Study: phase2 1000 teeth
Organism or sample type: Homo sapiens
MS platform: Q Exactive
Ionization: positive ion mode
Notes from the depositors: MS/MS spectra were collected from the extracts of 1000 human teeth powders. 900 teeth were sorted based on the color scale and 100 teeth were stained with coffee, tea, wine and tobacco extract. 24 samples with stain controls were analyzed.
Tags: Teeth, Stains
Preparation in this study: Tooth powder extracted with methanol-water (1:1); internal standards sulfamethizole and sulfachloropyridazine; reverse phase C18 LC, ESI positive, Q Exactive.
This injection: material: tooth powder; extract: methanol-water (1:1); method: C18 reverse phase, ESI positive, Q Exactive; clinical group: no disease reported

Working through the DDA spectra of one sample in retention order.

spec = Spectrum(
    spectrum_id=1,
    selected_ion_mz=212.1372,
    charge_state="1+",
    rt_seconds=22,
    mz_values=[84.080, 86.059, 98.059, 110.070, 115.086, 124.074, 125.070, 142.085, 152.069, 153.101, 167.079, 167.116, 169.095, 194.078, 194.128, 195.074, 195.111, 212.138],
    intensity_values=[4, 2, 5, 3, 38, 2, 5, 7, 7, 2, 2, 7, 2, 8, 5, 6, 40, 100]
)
Composition C10H18N3O2+; not identified further. Estimated probability 0.99.
Peak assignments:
  84.080 = C5H10N+
  86.059 = C4H8NO+
  98.059 = C5H8NO+
  110.070 = C5H8N3+
  115.086 = C5H11N2O+ (C5H7NO lost)
  124.074 = C7H10NO+ (C3H8N2O lost)
  125.070 = C6H9N2O+ (C4H9NO lost)
  142.085 = C7H12NO2+ (C3H6N2 lost)
  152.069 = C8H10NO2+ (C2H8N2 lost)
  153.101 = C8H13N2O+ (C2H5NO lost)
  167.079 = C8H11N2O2+ (C2H7N lost)
  167.116 = C9H15N2O+ (CH3NO lost)
  169.095 = C8H13N2O2+ (C2H5N lost)
  195.111 = C10H15N2O2+ (NH3 lost)
  212.138 = C10H18N3O2+ precursor

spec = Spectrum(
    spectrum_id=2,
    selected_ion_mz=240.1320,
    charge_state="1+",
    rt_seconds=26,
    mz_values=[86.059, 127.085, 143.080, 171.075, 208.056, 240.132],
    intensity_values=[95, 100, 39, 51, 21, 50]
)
Composition C11H18N3O3+; not identified further. Estimated probability 0.97.
Peak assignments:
  86.059 = C4H8NO+
  127.085 = C6H11N2O+
  143.080 = C6H11N2O2+ (C5H7NO lost)
  171.075 = C7H11N2O3+ (C4H7N lost)
  240.132 = C11H18N3O3+ precursor

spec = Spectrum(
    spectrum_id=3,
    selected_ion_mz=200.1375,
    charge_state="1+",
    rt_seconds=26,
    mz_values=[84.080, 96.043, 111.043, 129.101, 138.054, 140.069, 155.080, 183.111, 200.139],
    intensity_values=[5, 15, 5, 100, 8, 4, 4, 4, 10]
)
Likely formula C9H17N3O2 ([M+H]+, ion C9H18N3O2+). Estimated probability 0.82.
Peak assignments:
  84.080 = C5H10N+
  96.043 = C5H6NO+
  111.043 = C6H7O2+ (C3H11N3 lost)
  129.101 = C6H13N2O+ (C3H5NO lost)
  140.069 = C7H10NO2+ (C2H8N2 lost)
  155.080 = C7H11N2O2+ (C2H7N lost)
  183.111 = C9H15N2O2+ (NH3 lost)
  200.139 = C9H18N3O2+ precursor

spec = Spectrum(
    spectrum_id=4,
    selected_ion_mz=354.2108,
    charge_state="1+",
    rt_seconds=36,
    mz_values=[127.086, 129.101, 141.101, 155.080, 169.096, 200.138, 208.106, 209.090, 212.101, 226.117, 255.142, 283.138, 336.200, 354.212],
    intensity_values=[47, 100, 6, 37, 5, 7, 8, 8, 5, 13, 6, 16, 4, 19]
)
Likely formula C16H27N5O4 ([M+H]+, ion C16H28N5O4+). Estimated probability 0.92.
Peak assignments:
  127.086 = C6H11N2O+
  129.101 = C6H13N2O+
  141.101 = C7H13N2O+
  155.080 = C7H11N2O2+
  169.096 = C8H13N2O2+
  200.138 = C9H18N3O2+
  208.106 = C10H14N3O2+
  209.090 = C10H13N2O3+
  212.101 = C9H14N3O3+
  226.117 = C10H16N3O3+
  255.142 = C11H19N4O3+ (C5H9NO lost)
  283.138 = C12H19N4O4+ (C4H9N lost)
  336.200 = C16H26N5O3+ (H2O lost)
  354.212 = C16H28N5O4+ precursor

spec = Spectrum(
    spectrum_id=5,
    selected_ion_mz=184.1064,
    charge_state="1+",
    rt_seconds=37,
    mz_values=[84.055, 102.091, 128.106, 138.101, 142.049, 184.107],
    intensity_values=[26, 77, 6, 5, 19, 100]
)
Likely formula C8H13N3O2 ([M+H]+, ion C8H14N3O2+). Estimated probability 0.72.
Peak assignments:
  84.055 = C3H6N3+
  102.091 = C5H12NO+ (C3H2N2O lost)
  128.106 = C7H14NO+ (CN2O lost)
  138.101 = C7H12N3+ (CH2O2 lost)
  184.107 = C8H14N3O2+ precursor

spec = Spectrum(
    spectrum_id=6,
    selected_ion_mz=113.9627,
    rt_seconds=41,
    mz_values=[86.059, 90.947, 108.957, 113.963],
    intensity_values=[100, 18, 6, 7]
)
No confident match or formula.

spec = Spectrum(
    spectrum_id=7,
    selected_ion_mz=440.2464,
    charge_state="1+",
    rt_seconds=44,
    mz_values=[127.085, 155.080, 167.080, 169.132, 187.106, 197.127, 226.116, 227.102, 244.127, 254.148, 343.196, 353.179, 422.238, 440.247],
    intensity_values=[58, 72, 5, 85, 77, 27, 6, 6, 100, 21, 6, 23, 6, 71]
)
Likely formula C20H33N5O6 ([M+H]+, ion C20H34N5O6+). Class: Polypeptides. Estimated probability 0.97.
Ranked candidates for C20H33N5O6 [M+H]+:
  CC(NC(=O)C1CCCN1C(=O)CNC(=O)C(NC(=O)C1CCCN1)C(C)C)C(=O)O (in silico) 0.20
  none of these 0.80
Peak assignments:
  127.085 = C6H11N2O+
  155.080 = C7H11N2O2+
  167.080 = C8H11N2O2+
  169.132 = C9H17N2O+
  187.106 = C8H15N2O3+
  197.127 = C10H17N2O2+
  226.116 = C10H16N3O3+
  227.102 = C10H15N2O4+
  244.127 = C10H18N3O4+
  254.148 = C12H20N3O3+
  353.179 = C16H25N4O5+ (C4H9NO lost)
  422.238 = C20H32N5O5+ (H2O lost)
  440.247 = C20H34N5O6+ precursor

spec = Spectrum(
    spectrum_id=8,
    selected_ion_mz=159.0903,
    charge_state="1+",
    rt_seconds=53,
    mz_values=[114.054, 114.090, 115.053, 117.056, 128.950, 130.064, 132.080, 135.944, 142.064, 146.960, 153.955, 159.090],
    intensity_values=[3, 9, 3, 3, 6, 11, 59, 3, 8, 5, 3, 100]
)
Composition C10H11N2+; not identified further. Estimated probability 1.00.
Peak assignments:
  115.053 = C9H7+ (CH4N2 lost)
  130.064 = C9H8N+ (CH3N lost)
  132.080 = C9H10N+ (HCN lost)
  142.064 = C10H8N+ (NH3 lost)
  159.090 = C10H11N2+ precursor

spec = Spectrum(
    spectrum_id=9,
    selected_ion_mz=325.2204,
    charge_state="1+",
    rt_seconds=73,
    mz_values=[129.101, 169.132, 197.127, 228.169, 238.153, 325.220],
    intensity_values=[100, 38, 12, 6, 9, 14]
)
Likely formula C16H28N4O3 ([M+H]+, ion C16H29N4O3+). Estimated probability 0.97.
Ranked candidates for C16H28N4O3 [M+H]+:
  CC(C)C(NC(=O)C1CCCN1)C(=O)NCC(=O)N1CCCC1 (in silico) 0.15
  none of these 0.85
Peak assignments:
  129.101 = C6H13N2O+
  169.132 = C9H17N2O+
  197.127 = C10H17N2O2+
  228.169 = C11H22N3O2+ (C5H7NO lost)
  238.153 = C12H20N3O2+ (C4H9NO lost)
  325.220 = C16H29N4O3+ precursor

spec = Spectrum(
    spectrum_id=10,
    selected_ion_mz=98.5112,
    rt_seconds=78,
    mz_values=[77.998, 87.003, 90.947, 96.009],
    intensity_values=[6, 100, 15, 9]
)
Unassigned.

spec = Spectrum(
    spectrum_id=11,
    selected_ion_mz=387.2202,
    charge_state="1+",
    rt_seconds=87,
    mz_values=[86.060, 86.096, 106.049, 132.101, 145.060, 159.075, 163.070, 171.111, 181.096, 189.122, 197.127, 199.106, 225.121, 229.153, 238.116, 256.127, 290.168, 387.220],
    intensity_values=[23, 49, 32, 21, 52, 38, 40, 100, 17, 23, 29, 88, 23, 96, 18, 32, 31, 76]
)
Likely formula C17H30N4O6 ([M+H]+, ion C17H31N4O6+). Estimated probability 0.98.
Peak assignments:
  86.060 = C4H8NO+
  86.096 = C5H12N+
  106.049 = C3H8NO3+
  132.101 = C6H14NO2+
  145.060 = C5H9N2O3+
  159.075 = C6H11N2O3+
  163.070 = C5H11N2O4+
  171.111 = C8H15N2O2+
  181.096 = C9H13N2O2+
  189.122 = C8H17N2O3+
  197.127 = C10H17N2O2+
  199.106 = C9H15N2O3+
  225.121 = C11H17N2O3+
  229.153 = C11H21N2O3+
  238.116 = C11H16N3O3+
  256.127 = C11H18N3O4+
  290.168 = C12H24N3O5+ (C5H7NO lost)
  387.220 = C17H31N4O6+ precursor

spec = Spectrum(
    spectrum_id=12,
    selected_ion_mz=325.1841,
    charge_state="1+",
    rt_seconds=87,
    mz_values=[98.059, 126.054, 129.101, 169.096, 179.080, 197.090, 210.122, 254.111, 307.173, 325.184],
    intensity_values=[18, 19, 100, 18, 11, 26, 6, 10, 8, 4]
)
Likely formula C15H24N4O4 ([M+H]+, ion C15H25N4O4+). Estimated probability 0.91.
Ranked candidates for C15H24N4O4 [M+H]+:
  CC(NC(=O)C1CCCN1C=O)C(=O)NCC(=O)N1CCCC1 (in silico) 0.16
  none of these 0.84
Peak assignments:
  98.059 = C5H8NO+
  126.054 = C6H8NO2+
  129.101 = C6H13N2O+
  169.096 = C8H13N2O2+
  179.080 = C9H11N2O2+
  197.090 = C9H13N2O3+
  210.122 = C10H16N3O2+
  254.111 = C11H16N3O4+ (C4H9N lost)
  307.173 = C15H23N4O3+ (H2O lost)
  325.184 = C15H25N4O4+ precursor

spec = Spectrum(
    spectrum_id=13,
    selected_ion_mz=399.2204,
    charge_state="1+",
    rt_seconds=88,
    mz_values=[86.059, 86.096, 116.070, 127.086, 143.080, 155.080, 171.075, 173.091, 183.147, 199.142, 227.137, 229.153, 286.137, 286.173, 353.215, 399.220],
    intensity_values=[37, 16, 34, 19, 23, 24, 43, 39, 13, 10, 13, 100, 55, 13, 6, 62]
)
Likely formula C18H30N4O6 ([M+H]+, ion C18H31N4O6+). Estimated probability 0.96.
Peak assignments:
  86.059 = C4H8NO+
  86.096 = C5H12N+
  116.070 = C5H10NO2+
  127.086 = C6H11N2O+
  143.080 = C6H11N2O2+
  155.080 = C7H11N2O2+
  171.075 = C7H11N2O3+
  173.091 = C7H13N2O3+
  183.147 = C10H19N2O+
  199.142 = C10H19N2O2+
  227.137 = C11H19N2O3+
  229.153 = C11H21N2O3+
  286.137 = C12H20N3O5+
  286.173 = C13H24N3O4+
  353.215 = C17H29N4O4+ (CH2O2 lost)
  399.220 = C18H31N4O6+ precursor

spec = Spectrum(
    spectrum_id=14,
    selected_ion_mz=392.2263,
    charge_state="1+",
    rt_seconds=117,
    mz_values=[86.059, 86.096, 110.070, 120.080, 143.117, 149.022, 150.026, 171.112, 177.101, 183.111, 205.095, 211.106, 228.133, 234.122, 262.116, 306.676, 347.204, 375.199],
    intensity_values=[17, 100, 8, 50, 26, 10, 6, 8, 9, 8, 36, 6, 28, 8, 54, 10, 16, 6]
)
Likely formula C19H29N5O4 ([M+H]+, ion C19H30N5O4+). Estimated probability 0.93.
Peak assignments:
  86.059 = C4H8NO+
  86.096 = C5H12N+
  110.070 = C5H8N3+
  120.080 = C8H10N+
  143.117 = C7H15N2O+
  149.022 = C8H5O3+
  171.112 = C8H15N2O2+
  177.101 = C10H13N2O+
  183.111 = C9H15N2O2+
  205.095 = C11H13N2O2+
  211.106 = C10H15N2O3+
  228.133 = C10H18N3O3+
  234.122 = C12H16N3O2+
  262.116 = C13H16N3O3+
  347.204 = C18H27N4O3+ (CH3NO lost)
  375.199 = C19H27N4O4+ (NH3 lost)

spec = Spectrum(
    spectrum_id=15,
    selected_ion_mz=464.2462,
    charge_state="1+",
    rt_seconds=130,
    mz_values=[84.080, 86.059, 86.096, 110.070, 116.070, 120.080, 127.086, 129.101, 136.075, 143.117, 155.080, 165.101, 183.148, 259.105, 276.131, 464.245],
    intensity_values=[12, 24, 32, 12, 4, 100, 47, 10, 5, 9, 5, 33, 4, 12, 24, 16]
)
Likely formula C22H33N5O6 ([M+H]+, ion C22H34N5O6+). Estimated probability 0.98.
Peak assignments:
  84.080 = C5H10N+
  86.059 = C4H8NO+
  86.096 = C5H12N+
  110.070 = C5H8N3+
  116.070 = C5H10NO2+
  120.080 = C8H10N+
  127.086 = C6H11N2O+
  129.101 = C6H13N2O+
  136.075 = C8H10NO+
  143.117 = C7H15N2O+
  155.080 = C7H11N2O2+
  165.101 = C9H13N2O+
  183.148 = C10H19N2O+
  259.105 = C14H15N2O3+
  464.245 = C22H34N5O6+ precursor

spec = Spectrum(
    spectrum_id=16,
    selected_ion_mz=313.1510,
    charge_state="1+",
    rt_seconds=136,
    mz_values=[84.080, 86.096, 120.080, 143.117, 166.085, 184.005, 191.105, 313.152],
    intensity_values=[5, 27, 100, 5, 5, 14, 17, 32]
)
Phe-Phe, NC(Cc1ccccc1)C(=O)NC(Cc1ccccc1)C(=O)O or a close isomer (C18H20N2O3, [M+H]+). Estimated probability 0.90.
Ranked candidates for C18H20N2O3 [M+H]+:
  Phe-Phe, NC(Cc1ccccc1)C(=O)NC(Cc1ccccc1)C(=O)O 0.90
  none of these 0.10
Peak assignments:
  84.080 = C5H10N+
  86.096 = C5H12N+
  120.080 = C8H10N+
  143.117 = C7H15N2O+
  166.085 = C9H12NO2+
  191.105 = C12H15O2+
  313.152 = C18H21N2O3+ precursor

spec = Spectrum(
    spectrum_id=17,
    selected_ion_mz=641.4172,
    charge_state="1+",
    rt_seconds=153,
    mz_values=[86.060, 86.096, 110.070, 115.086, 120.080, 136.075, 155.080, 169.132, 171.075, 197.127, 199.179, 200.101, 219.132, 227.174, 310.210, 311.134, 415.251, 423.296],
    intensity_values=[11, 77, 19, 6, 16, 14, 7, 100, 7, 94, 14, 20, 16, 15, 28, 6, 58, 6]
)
Likely formula C31H56N6O8 ([M+H]+, ion C31H57N6O8+). Estimated probability 1.00.
Peak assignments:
  86.060 = C4H8NO+
  86.096 = C5H12N+
  110.070 = C5H8N3+
  115.086 = C5H11N2O+
  120.080 = C8H10N+
  136.075 = C8H10NO+
  155.080 = C7H11N2O2+
  169.132 = C9H17N2O+
  171.075 = C7H11N2O3+
  197.127 = C10H17N2O2+
  199.179 = C11H23N2O+
  200.101 = C8H14N3O3+
  219.132 = C9H19N2O4+
  227.174 = C12H23N2O2+
  310.210 = C16H28N3O3+
  415.251 = C19H35N4O6+

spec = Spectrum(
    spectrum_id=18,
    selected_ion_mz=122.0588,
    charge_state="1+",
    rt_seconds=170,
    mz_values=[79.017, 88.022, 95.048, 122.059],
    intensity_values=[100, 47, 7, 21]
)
Composition C7H8NO+; not identified further. Estimated probability 1.00.
Peak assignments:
  79.017 = C5H3O+ (C2H5N lost)
  95.048 = C6H7O+ (HCN lost)
  122.059 = C7H8NO+ precursor

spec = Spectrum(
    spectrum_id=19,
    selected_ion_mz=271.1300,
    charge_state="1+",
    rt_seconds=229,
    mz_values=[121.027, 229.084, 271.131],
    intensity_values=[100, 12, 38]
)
Likely formula C17H18O3 ([M+H]+, ion C17H19O3+). Estimated probability 0.99.
Peak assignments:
  121.027 = C7H5O2+
  229.084 = C14H13O3+ (C3H6 lost)
  271.131 = C17H19O3+ precursor

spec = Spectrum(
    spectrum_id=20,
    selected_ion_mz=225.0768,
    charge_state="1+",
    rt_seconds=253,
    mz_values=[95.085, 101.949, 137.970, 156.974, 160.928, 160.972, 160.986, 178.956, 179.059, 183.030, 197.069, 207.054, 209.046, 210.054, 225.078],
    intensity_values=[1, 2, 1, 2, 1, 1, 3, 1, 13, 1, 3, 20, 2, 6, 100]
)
Unassigned.

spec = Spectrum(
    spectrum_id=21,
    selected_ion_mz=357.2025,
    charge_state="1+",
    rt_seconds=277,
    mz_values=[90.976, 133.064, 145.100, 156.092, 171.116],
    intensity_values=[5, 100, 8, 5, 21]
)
Composition C22H29O4+; not identified further. Estimated probability 0.98.
Peak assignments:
  133.064 = C9H9O+
  145.100 = C11H13+
  171.116 = C13H15+

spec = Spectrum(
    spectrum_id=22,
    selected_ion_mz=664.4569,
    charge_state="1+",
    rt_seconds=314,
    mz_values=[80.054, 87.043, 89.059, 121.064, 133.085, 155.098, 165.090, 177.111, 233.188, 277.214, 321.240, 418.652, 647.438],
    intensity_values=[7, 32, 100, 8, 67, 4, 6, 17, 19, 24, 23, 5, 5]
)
Likely formula C34H62O11 ([M+NH4]+, ion C34H66NO11+). Estimated probability 0.76.
Ranked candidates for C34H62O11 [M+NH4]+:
  Oxtoxynol-10, CC(C)(C)CC(C)(C)c1ccc(OCCOCCOCCOCCOCCOCCOCCOCCOCCOCCO)cc1 0.28
  CCCCCCCCc1ccc(OCCOCCOCCOCCOCCOCCOCCOCCOCCOCCO)cc1 0.10
  none of these 0.62
Peak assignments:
  87.043 = C4H7O2+
  89.059 = C4H9O2+
  121.064 = C8H9O+
  133.085 = C6H13O3+
  165.090 = C10H13O2+
  177.111 = C8H17O4+
  233.188 = C16H25O+
  277.214 = C18H29O2+
  321.240 = C20H33O3+

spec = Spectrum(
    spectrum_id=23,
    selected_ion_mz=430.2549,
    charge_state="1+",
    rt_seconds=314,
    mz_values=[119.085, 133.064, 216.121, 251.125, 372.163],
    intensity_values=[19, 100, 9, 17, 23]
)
Ion formula probably C25H36NO5+. Estimated probability 0.66.
Peak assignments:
  119.085 = C9H11+
  133.064 = C9H9O+
  216.121 = C10H18NO4+
  251.125 = C14H19O4+
